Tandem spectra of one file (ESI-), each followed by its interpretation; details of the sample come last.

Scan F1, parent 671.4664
78.9575 | 0.349;
96.9680 | 0.050;
152.9947 | 0.461 C3H6O5P-;
253.2171 | 0.030;
255.2328 | 1.000 C16H31O2-;
279.2327 | 0.316 C18H31O2-;
391.2252 | 0.121 C19H36O6P-;
409.2356 | 0.054 C19H38O7P-
Best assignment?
phosphatidic acid; PA 16:0_18:2; C37H69O8P; [M-H]-. Chain lengths come from the fragments; sn-positions and double-bond positions are open. It comes off at 181 s. CE 32.5.

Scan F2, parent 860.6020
78.9575 | 0.284;
152.9951 | 0.070 C3H6O5P-;
168.0420 | 0.163 C4H11NO4P-;
171.1018 | 0.180 C9H15O3-;
241.0116 | 0.113 C6H10O8P-;
277.2166 | 0.376 C18H29O2-;
281.2476 | 0.106 C18H33O2-;
283.2639 | 0.816 C18H35O2-;
293.2134 | 0.131 C21H27N-•;
294.2146 | 0.103;
295.2279 | 1.000 C18H31O3-;
305.2480 | 0.067 C20H33O2-;
508.3369 | 0.071;
786.5556 | 0.224
What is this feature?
C46H87NO11P-; most likely C44H84NO9P as [M+CH3COO]-. No structure assigned. Likely class: Glycerophospholipids. It comes off at 180 s. CE 32.5.

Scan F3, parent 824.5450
78.9575 | 0.568;
96.9685 | 0.071 H2O4P-;
152.9947 | 0.807 C3H6O5P-;
283.2639 | 1.000 C18H35O2-;
316.9481 | 0.083;
317.2108 | 0.123 C20H29O3-;
341.2121 | 0.081 C22H29O3-;
377.2307 | 0.076;
419.2552 | 0.284 C21H40O6P-;
437.2668 | 0.099 C21H42O7P-;
645.0320 | 0.078;
685.5285 | 0.082;
737.4762 | 0.113 C44H68NO6P-•;
824.5436 | 0.197 precursor
Best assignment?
[M-H]- of PS 39:4, C45H80NO10P. It comes off at 164 s. CE 32.5.

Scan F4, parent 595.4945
111.8614 | 0.025;
141.1270 | 0.027 C9H17O-;
279.2327 | 0.283 C18H31O2-;
281.2490 | 0.108;
295.2253 | 0.030;
297.2443 | 0.153;
298.9318 | 0.025;
313.2382 | 0.142 C18H33O4-;
315.2534 | 0.282 C18H35O4-;
414.8118 | 0.031;
547.8764 | 0.025;
559.4722 | 0.075 C36H63O4- (loss of 2 H2O);
577.4825 | 0.151 C36H65O5- (loss of H2O);
595.4941 | 1.000 precursor
Which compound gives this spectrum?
The ion is C36H67O6-. Likely class: Fatty Acyls. It comes off at 155 s. CE 32.5.

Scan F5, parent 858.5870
78.9574 | 0.155;
152.9944 | 0.040;
168.0417 | 0.093 C4H11NO4P-;
185.1183 | 0.043 C10H17O3-;
255.2316 | 0.046 C16H31O2-;
281.2488 | 0.070;
283.2643 | 0.567 C18H35O2-;
293.2120 | 1.000 C18H29O3-;
295.2279 | 0.113;
307.2292 | 0.148 C22H29N-•;
321.2422 | 0.029;
746.4551 | 0.030;
784.5408 | 0.113;
797.9100 | 0.031
What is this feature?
[M+CH3COO]- of PC 36:3;O, C44H82NO9P. It comes off at 180 s. CE 32.5.

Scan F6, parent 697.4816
78.9575 | 0.649;
152.9949 | 0.857 C3H6O5P-;
200.8954 | 0.091;
255.2329 | 1.000 C16H31O2-;
279.2323 | 0.739 C18H31O2-;
281.2482 | 0.761 C18H33O2-;
305.2480 | 0.151 C20H33O2-;
354.1765 | 0.090;
391.2241 | 0.105 C19H36O6P-;
415.2274 | 0.142;
417.2415 | 0.186;
445.7592 | 0.089
What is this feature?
Head-group and chain ions give phosphatidic acid: PA 18:1_18:2, C39H71O8P, [M-H]-. It comes off at 183 s. CE 32.5.

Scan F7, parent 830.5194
59.0121 | 0.137;
78.9575 | 0.373;
83.0484 | 0.105;
97.0285 | 0.107 C5H5O2-;
123.0802 | 0.123 C8H11O-;
140.0104 | 0.209 C2H7NO4P-;
151.1112 | 0.133;
196.0370 | 0.221 C5H11NO5P-;
283.2643 | 1.000 C18H35O2-;
295.2272 | 0.107 C18H31O3-;
367.2137 | 0.199 C23H29NO3-•;
395.2434 | 0.108 C22H35O6-;
464.3147 | 0.235;
830.5178 | 0.522 precursor
What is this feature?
The ion is C43H77NO12P-. It comes off at 163 s. CE 32.5.

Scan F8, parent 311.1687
148.9604 | 0.011;
183.0114 | 0.106 C8H7O3S- (loss of C9H20);
184.0190 | 0.012 C8H8O3S-•;
190.1705 | 0.015;
311.1687 | 1.000 precursor
What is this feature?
C17H27O3S-; most likely C17H28O3S as [M-H]-. No structure assigned. It comes off at 135 s. CE 32.5.
Chance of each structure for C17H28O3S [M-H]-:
4-undecan-3-ylbenzenesulfonic acid, CCCCCCCCC(CC)c1ccc(S(=O)(=O)O)cc1, p=0.22
4-undecylbenzenesulfonic acid, CCCCCCCCCCCc1ccc(S(=O)(=O)O)cc1, p=0.10
C11-LAS, CCCCCCC(CCCC)c1ccc(S(=O)(=O)O)cc1, p=0.06
4-undecan-2-ylbenzenesulfonic acid, CCCCCCCCCC(C)c1ccc(S(=O)(=O)O)cc1, p=0.05
other, p=0.57

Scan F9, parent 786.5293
78.9575 | 0.485;
96.9679 | 0.069;
152.9947 | 0.734 C3H6O5P-;
279.2328 | 0.320 C18H31O2-;
281.2485 | 0.668 C18H33O2-;
283.2642 | 1.000 C18H35O2-;
415.2271 | 0.033;
417.2413 | 0.160 C28H33O3-;
419.2573 | 0.190 C28H35O3-;
435.2521 | 0.048;
437.2692 | 0.089;
699.4962 | 0.113 C39H72O8P- (loss of C3H5NO2)
Best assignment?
Level 3: PS 36:2 | C42H78NO10P | [M-H]-. Sum composition; the individual chains are not resolved. It comes off at 182 s. CE 32.5.

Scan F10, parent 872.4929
78.9574 | 0.789;
152.9948 | 0.692 C3H6O5P-;
244.2947 | 0.049;
283.2642 | 1.000 C18H35O2-;
293.2131 | 0.078;
295.3446 | 0.055;
384.3410 | 0.054;
419.2568 | 0.187 C28H35O3-;
437.2681 | 0.216 C28H37O4-;
438.8351 | 0.056;
501.1907 | 0.080;
785.4620 | 0.155
Which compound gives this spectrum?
The ion is C44H75NO14P-. It comes off at 146 s. CE 32.5.

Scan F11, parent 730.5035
123.9988 | 0.027;
196.0370 | 0.059 C5H11NO5P-;
255.2327 | 0.507 C16H31O2-;
277.2184 | 0.067;
295.2278 | 1.000 C18H31O3-;
452.2805 | 0.045;
503.0031 | 0.039;
551.4877 | 0.034;
638.4215 | 0.036
Annotation?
[M-H]- of PE 34:2;O, C39H74NO9P. It comes off at 180 s. CE 32.5.

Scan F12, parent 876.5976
78.9575 | 0.063;
113.0957 | 0.025;
139.1115 | 0.106 C9H15O-;
155.1072 | 0.024;
168.0422 | 0.085 C4H11NO4P-;
171.1017 | 0.169 C9H15O3-;
211.1338 | 0.053 C12H19O3-;
224.0688 | 0.057 C7H15NO5P-;
283.2642 | 0.773 C18H35O2-;
293.2122 | 0.205 C18H29O3-;
311.2228 | 1.000;
508.3410 | 0.065;
802.5599 | 0.289 C43H81NO10P- (loss of C3H6O2)
Identity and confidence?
C46H87NO12P-; most likely C44H84NO10P as [M+CH3COO]-. No structure assigned. Likely class: Glycerophospholipids. It comes off at 167 s. CE 32.5.

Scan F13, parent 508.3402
78.9575 | 0.055;
152.9946 | 0.021;
168.0422 | 0.020;
224.0689 | 0.104 C7H15NO5P-;
283.2641 | 1.000 C18H35O2-;
508.3399 | 0.046 precursor
What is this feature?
C25H51NO7P-; most likely C25H52NO7P as [M-H]-. No structure assigned. Likely class: Glycerophospholipids. It comes off at 144 s. CE 32.5.
Chance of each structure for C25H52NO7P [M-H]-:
CCCCCCCCCCCCCCCCCC(=O)OCC(O)COP(=O)(O)OCCN(C)C, p=0.47
other, p=0.53

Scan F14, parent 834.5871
59.0122 | 0.145;
78.9574 | 0.038;
155.1065 | 0.029;
168.0417 | 0.042 C4H11NO4P-;
224.0687 | 0.031;
255.2327 | 0.535 C16H31O2-;
256.2364 | 0.034;
279.2328 | 0.076 C18H31O2-;
295.2281 | 0.103;
296.2317 | 0.080;
297.2434 | 1.000 C18H33O3-;
480.3091 | 0.043 C23H47NO7P-;
760.5506 | 0.152
Identity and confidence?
C44H85NO11P-; most likely C42H82NO9P as [M+CH3COO]-. No structure assigned. Likely class: Glycerophospholipids. It comes off at 175 s. CE 32.5.

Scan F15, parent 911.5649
78.9576 | 0.495;
102.9117 | 0.103;
144.8682 | 0.121;
152.9948 | 0.375 C3H6O5P-;
178.8834 | 0.121;
196.8942 | 0.135;
222.9993 | 0.199;
241.0116 | 0.727 C6H10O8P-;
283.2633 | 0.740 C18H35O2-;
303.2326 | 0.223 C20H31O2-;
309.2795 | 0.333 C20H37O2-;
329.2492 | 0.403;
419.2590 | 0.134 C28H35O3-;
911.5629 | 1.000 precursor
What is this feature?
PI 40:5, C49H85O13P, [M-H]-; phosphatidylinositol by its class-specific fragments. Sum composition; the individual chains are not resolved. It comes off at 183 s. CE 32.5.

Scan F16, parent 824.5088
77.0775 | 0.042;
78.9574 | 0.459;
91.0647 | 0.043;
96.9681 | 0.078;
152.9948 | 0.578 C3H6O5P-;
283.2641 | 1.000 C18H35O2-;
317.2119 | 0.141 C20H29O3-;
377.2364 | 0.057;
416.9876 | 0.049;
419.2564 | 0.344 C21H40O6P-;
437.2682 | 0.153 C28H37O4-;
478.4763 | 0.059;
511.7903 | 0.045;
737.4763 | 0.078
Identity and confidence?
The ion is C44H75NO11P-. Likely class: Glycerophospholipids. It comes off at 166 s. CE 32.5.

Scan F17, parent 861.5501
78.9574 | 0.423;
96.9681 | 0.123;
152.9948 | 0.348 C3H6O5P-;
223.0010 | 0.160 C6H8O7P-;
241.0116 | 0.817 C6H10O8P-;
279.2329 | 0.938 C18H31O2-;
281.2485 | 0.370 C18H33O2-;
283.2642 | 1.000 C18H35O2-;
295.2274 | 0.122 C18H31O3-;
296.2309 | 0.057;
297.0378 | 0.058 C9H14O9P-;
419.2581 | 0.212 C28H35O3-;
581.3098 | 0.125;
861.5515 | 0.708 precursor
Identity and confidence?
Lipid: PI 36:2 (C45H83O13P, [M-H]-). It comes off at 182 s. CE 32.5.

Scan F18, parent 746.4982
78.9575 | 0.056;
85.9729 | 0.053;
132.9571 | 0.049;
139.1115 | 0.064 C9H15O-;
140.0105 | 0.108 C2H7NO4P-;
171.1018 | 0.091 C9H15O3-;
193.1230 | 0.055 C12H17O2-;
255.2327 | 0.775 C16H31O2-;
293.2120 | 0.240 C18H29O3-;
311.2224 | 1.000 C18H31O4-;
320.7106 | 0.047;
357.8292 | 0.057;
434.2672 | 0.056 C21H41NO6P-;
746.5018 | 0.136 precursor
Annotation?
C39H73NO10P-; most likely C39H74NO10P as [M-H]-. No structure assigned. Likely class: Glycerophospholipids. It comes off at 159 s. CE 32.5.

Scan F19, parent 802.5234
61.9943 | 0.043;
78.9575 | 0.552;
82.9047 | 0.050;
152.9946 | 0.491 C3H6O5P-;
156.8525 | 0.050;
281.2513 | 0.068;
283.2643 | 1.000 C18H35O2-;
295.2274 | 0.182 C18H31O3-;
419.2568 | 0.225 C28H35O3-;
437.2684 | 0.101 C28H37O4-;
658.9735 | 0.064;
715.4825 | 0.060
Annotation?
C42H77NO11P-; most likely C42H78NO11P as [M-H]-. No structure assigned. Likely class: Glycerophospholipids. It comes off at 163 s. CE 32.5.

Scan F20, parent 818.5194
78.9574 | 0.401;
96.9682 | 0.073;
152.9947 | 0.521 C3H6O5P-;
171.1010 | 0.034;
257.0697 | 0.029;
283.2641 | 1.000 C18H35O2-;
293.2124 | 0.062;
311.2223 | 0.168 C18H31O4-;
385.1770 | 0.024;
419.2562 | 0.260 C21H40O6P-;
437.2681 | 0.085 C28H37O4-;
447.2137 | 0.045 C21H36O8P-;
613.6716 | 0.029;
731.4914 | 0.217
Identity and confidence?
The ion is C42H77NO12P-. Likely class: Glycerophospholipids. It comes off at 154 s. CE 32.5.

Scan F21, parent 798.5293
59.0121 | 0.155;
69.0330 | 0.287;
78.9574 | 0.475;
139.1115 | 0.188 C9H15O-;
140.0105 | 0.431 C2H7NO4P-;
196.0374 | 0.263 C5H11NO5P-;
255.2335 | 0.338;
267.2695 | 0.131;
281.2479 | 0.139 C18H33O2-;
351.2173 | 1.000 C20H31O5-;
363.2537 | 0.118 C22H35O4-;
379.2477 | 0.237 C22H35O5-;
464.3146 | 0.431;
798.5283 | 0.607 precursor
Best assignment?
The ion is C43H77NO10P-. It comes off at 167 s. CE 32.5.

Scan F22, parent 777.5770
59.0123 | 0.056;
78.9575 | 0.998;
168.0421 | 1.000 C4H11NO4P-;
224.2023 | 0.044;
399.1751 | 0.041;
408.9937 | 0.053;
623.1258 | 0.049;
695.7026 | 0.056;
695.8321 | 0.054;
703.5393 | 0.668 C38H76N2O7P- (loss of C3H6O2)
What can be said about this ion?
C41H82N2O9P-; most likely C39H79N2O7P as [M+CH3COO]-. No structure assigned. Likely class: Sphingolipids. It comes off at 176 s. CE 32.5.

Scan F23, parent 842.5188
78.9574 | 0.400;
96.9680 | 0.043;
152.9947 | 0.493 C3H6O5P-;
283.2643 | 1.000 C18H35O2-;
317.2123 | 0.021;
335.2239 | 0.054;
395.2442 | 0.032;
419.2577 | 0.205 C28H35O3-;
437.2684 | 0.089 C28H37O4-;
471.2153 | 0.043;
755.4861 | 0.145 C41H72O10P- (loss of C3H5NO2)
What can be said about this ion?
The ion is C44H77NO12P-. Likely class: Glycerophospholipids. It comes off at 162 s. CE 32.5.

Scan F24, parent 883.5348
78.9574 | 0.492;
96.9682 | 0.097;
152.9948 | 0.336 C3H6O5P-;
168.0421 | 0.120 C8H8O4-•;
223.0011 | 0.144 C6H8O7P-;
241.0116 | 0.804 C6H10O8P-;
259.2422 | 0.077 C19H31-;
281.2484 | 1.000 C18H33O2-;
297.0375 | 0.073 C9H14O9P-;
303.2333 | 0.598;
417.2407 | 0.165 C21H38O6P-;
579.2922 | 0.184 C27H48O11P-;
809.6201 | 0.133;
883.5362 | 0.757 precursor
Which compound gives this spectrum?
phosphatidylinositol; PI 18:1_20:4; C47H81O13P; [M-H]-. Double-bond positions are not determined. It comes off at 178 s. CE 32.5.

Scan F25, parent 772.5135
78.9575 | 0.078;
140.0104 | 0.090 C2H7NO4P-;
167.1060 | 0.037;
171.1016 | 0.102 C9H15O3-;
196.0371 | 0.058 C5H11NO5P-;
211.1332 | 0.065 C12H19O3-;
255.2325 | 0.096 C16H31O2-;
281.2486 | 1.000 C18H33O2-;
283.2635 | 0.052 C18H35O2-;
293.2130 | 0.115 C21H27N-•;
311.2229 | 0.509;
337.2377 | 0.062 C20H33O4-;
353.2346 | 0.039;
772.5101 | 0.121 precursor
Which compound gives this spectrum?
[M-H]- of PE 36:3;O2, C41H76NO10P. It comes off at 165 s. CE 32.5.

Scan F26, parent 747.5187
59.0122 | 0.072;
78.9575 | 1.000;
125.1006 | 0.040;
152.9946 | 0.102 C3H6O5P-;
168.0419 | 0.799 C8H8O4-•;
195.9649 | 0.044;
255.2325 | 0.417 C16H31O2-;
281.0319 | 0.048;
281.2485 | 0.968 C18H33O2-;
560.3952 | 0.047;
589.7353 | 0.052;
673.5289 | 0.572;
735.2512 | 0.048;
747.5280 | 0.064
What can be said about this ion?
Fragments are those of a phosphatidylglycerol (or its isomer BMP). Mass fits PG 16:0_18:1, C40H77O10P, as [M-H]-. Double-bond positions are not determined. It comes off at 182 s. CE 32.5.

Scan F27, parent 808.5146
78.9574 | 0.447;
96.9681 | 0.062;
152.9947 | 0.750 C3H6O5P-;
255.2326 | 0.052 C16H31O2-;
281.2484 | 1.000 C18H33O2-;
303.2328 | 0.268 C20H31O2-;
417.2411 | 0.162 C28H33O3-;
435.2506 | 0.055 C21H40O7P-;
439.2270 | 0.025;
721.4833 | 0.028
Annotation?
C44H75NO10P-; most likely C44H76NO10P as [M-H]-. No structure assigned. Likely class: Glycerophospholipids. It comes off at 178 s. CE 32.5.

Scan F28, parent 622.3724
53.0497 | 0.048;
55.0861 | 0.036;
55.9064 | 0.043;
58.0712 | 0.045;
78.9573 | 0.307;
107.8509 | 0.056;
115.0751 | 0.348 C6H11O2-;
152.9945 | 0.521 C3H6O5P-;
251.0692 | 0.096 C9H16O6P-;
283.2643 | 1.000 C18H35O2-;
310.1443 | 0.055 C19H20NO3-;
419.2577 | 0.238;
437.2673 | 0.069;
535.3397 | 0.095 C27H52O8P- (loss of C3H5NO2)
Identity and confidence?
Fragments are those of a phosphatidylserine. Mass fits PS 6:0_18:0, C30H58NO10P, as [M-H]-. It comes off at 151 s. CE 32.5.

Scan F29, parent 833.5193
59.0123 | 0.128;
78.9574 | 0.320;
96.9681 | 0.079;
152.9946 | 0.271 C3H6O5P-;
222.9989 | 0.104;
241.0115 | 0.449 C6H10O8P-;
255.2327 | 1.000 C16H31O2-;
256.2358 | 0.152;
279.2328 | 0.696 C18H31O2-;
295.2278 | 0.646 C18H31O3-;
296.2307 | 0.343;
391.2264 | 0.115 C26H31O3-;
759.5380 | 0.085;
833.5187 | 0.516 precursor
Which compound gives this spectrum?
[M-H]- of PI 16:0_18:2, C43H79O13P (rule-based lipid annotation). Double-bond positions are not determined. It comes off at 177 s. CE 32.5.

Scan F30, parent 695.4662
51.0321 | 0.020;
53.0437 | 0.022;
78.9574 | 0.316;
96.9679 | 0.058;
116.9263 | 0.024;
121.1497 | 0.026;
122.1456 | 0.026;
152.9947 | 0.438 C3H6O5P-;
255.2328 | 1.000 C16H31O2-;
303.2322 | 0.193 C20H31O2-;
304.2533 | 0.026;
391.2243 | 0.148 C19H36O6P-;
409.2351 | 0.070 C19H38O7P-;
506.5254 | 0.029
What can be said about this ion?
Fragments are those of a phosphatidic acid. Mass fits PA 16:0_20:4, C39H69O8P, as [M-H]-. Double-bond positions are not determined. It comes off at 181 s. CE 32.5.

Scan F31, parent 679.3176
59.0123 | 1.000;
64.0588 | 0.022;
131.8396 | 0.021;
205.1591 | 0.418 C14H21O-;
297.2883 | 0.023;
431.1362 | 0.038;
543.1858 | 0.026;
599.7205 | 0.026;
602.7104 | 0.031
Best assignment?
Formula C31H43F3N8O6 ([M-H]-), rings plus double bonds: 13. No structure assigned. It comes off at 174 s. CE 32.5.

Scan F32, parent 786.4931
69.0331 | 0.065;
78.9575 | 0.301;
109.0639 | 0.078;
140.0103 | 0.202 C6H4O4-•;
151.1115 | 0.099 C10H15O-;
152.9943 | 0.194;
195.1017 | 0.123 C11H15O3-;
196.0375 | 0.162 C5H11NO5P-;
255.2330 | 1.000 C16H31O2-;
283.2655 | 0.312;
351.2177 | 0.323;
419.2572 | 0.101 C28H35O3-;
452.2784 | 0.113;
786.4916 | 0.146 precursor
What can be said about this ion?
C41H73NO11P-; most likely C41H74NO11P as [M-H]-. No structure assigned. It comes off at 159 s. CE 32.5.

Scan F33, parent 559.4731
128.0346 | 0.030;
279.2328 | 1.000 C18H31O2-;
279.2638 | 0.049
What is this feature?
The ion is C36H63O4-. It comes off at 138 s. CE 32.5.

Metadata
Species: Homo sapiens
Instrument: Thermo Q Exactive Orbitrap
Study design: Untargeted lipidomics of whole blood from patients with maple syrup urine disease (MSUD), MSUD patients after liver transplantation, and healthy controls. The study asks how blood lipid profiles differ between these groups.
Clinical group: healthy control
Material: whole blood
Extract: methanol
Method: reversed-phase C18, negative mode
Run details: sample source: Whole blood
Study: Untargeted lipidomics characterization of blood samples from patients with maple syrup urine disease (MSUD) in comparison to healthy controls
